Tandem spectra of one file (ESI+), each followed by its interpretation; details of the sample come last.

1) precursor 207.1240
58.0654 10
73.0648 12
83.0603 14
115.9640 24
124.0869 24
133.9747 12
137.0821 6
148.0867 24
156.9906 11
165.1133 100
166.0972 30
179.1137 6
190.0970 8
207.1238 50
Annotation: Ion formula C10H15N4O+; adduct and structure open. Retention time: 721 s.
Peak assignments: 58.0654 C3H8N+; 73.0648 C4H9O+; 83.0603 C4H7N2+; 124.0869 C6H10N3+; 137.0821 C6H9N4+; 148.0867 C8H10N3+; 165.1133 C8H13N4+; 166.0972 C8H12N3O+; 190.0970 C10H12N3O+; 207.1238 C10H15N4O+ (precursor)

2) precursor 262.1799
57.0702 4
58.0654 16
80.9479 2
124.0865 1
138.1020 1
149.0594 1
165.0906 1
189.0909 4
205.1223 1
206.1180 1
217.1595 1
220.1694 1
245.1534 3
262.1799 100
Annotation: Ion formula C16H24NO2+; adduct and structure open. Retention time: 724 s.
Peak assignments: 57.0702 C4H9+; 58.0654 C3H8N+; 149.0594 C9H9O2+; 165.0906 C10H13O2+; 189.0909 C12H13O2+; 205.1223 C13H17O2+; 206.1180 C12H16NO2+; 220.1694 C14H22NO+; 245.1534 C16H21O2+; 262.1799 C16H24NO2+ (precursor)

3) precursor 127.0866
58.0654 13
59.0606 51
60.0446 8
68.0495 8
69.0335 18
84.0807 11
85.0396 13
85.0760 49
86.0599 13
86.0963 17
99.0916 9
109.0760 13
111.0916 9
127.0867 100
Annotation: Ion formula C6H11N2O+; adduct and structure open. Retention time: 724 s.
Peak assignments: 58.0654 C3H8N+; 59.0606 C2H7N2+; 60.0446 C2H6NO+; 68.0495 C4H6N+; 69.0335 C4H5O+; 84.0807 C5H10N+; 85.0396 C3H5N2O+; 85.0760 C4H9N2+; 86.0599 C4H8NO+; 99.0916 C5H11N2+; 109.0760 C6H9N2+; 127.0867 C6H11N2O+ (precursor)

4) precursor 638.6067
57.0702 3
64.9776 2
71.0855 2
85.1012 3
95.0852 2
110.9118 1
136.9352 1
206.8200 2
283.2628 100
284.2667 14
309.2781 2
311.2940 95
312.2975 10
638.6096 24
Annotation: Ion formula C40H80NO4+; adduct and structure open. Retention time: 719 s.
Peak assignments: 283.2628 C18H35O2+; 311.2940 C20H39O2+; 638.6096 C40H80NO4+ (precursor)

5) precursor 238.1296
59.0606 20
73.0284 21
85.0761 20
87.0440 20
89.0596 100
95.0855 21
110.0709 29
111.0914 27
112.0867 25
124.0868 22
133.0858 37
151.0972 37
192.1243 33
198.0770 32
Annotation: Ion formula C10H16N5O2+; adduct and structure open. This ion alone may not settle the call. Retention time: 716 s.
Peak assignments: 59.0606 C2H7N2+; 73.0284 C3H5O2+; 85.0761 C4H9N2+; 87.0440 C4H7O2+; 95.0855 C7H11+; 110.0709 C5H8N3+; 111.0914 C6H11N2+; 112.0867 C5H10N3+; 124.0868 C6H10N3+; 151.0972 C7H11N4+; 192.1243 C9H14N5+

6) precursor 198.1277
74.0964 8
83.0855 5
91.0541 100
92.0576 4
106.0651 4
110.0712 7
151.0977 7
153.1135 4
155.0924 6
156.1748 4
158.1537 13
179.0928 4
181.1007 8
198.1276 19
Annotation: Ion formula C14H16N+; adduct and structure open. Retention time: 718 s.
Peak assignments: 83.0855 C6H11+; 91.0541 C7H7+; 106.0651 C7H8N+; 181.1007 C14H13+; 198.1276 C14H16N+ (precursor)

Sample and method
Source given for the study: built environment
Acquired on: Q Exactive
Extract: 50% ethanol
Setting: research building
Method: C18 positive ESI Q Exactive Plus
Surface location: freezer_room_doorhandle
Material: metal surface swab
Title: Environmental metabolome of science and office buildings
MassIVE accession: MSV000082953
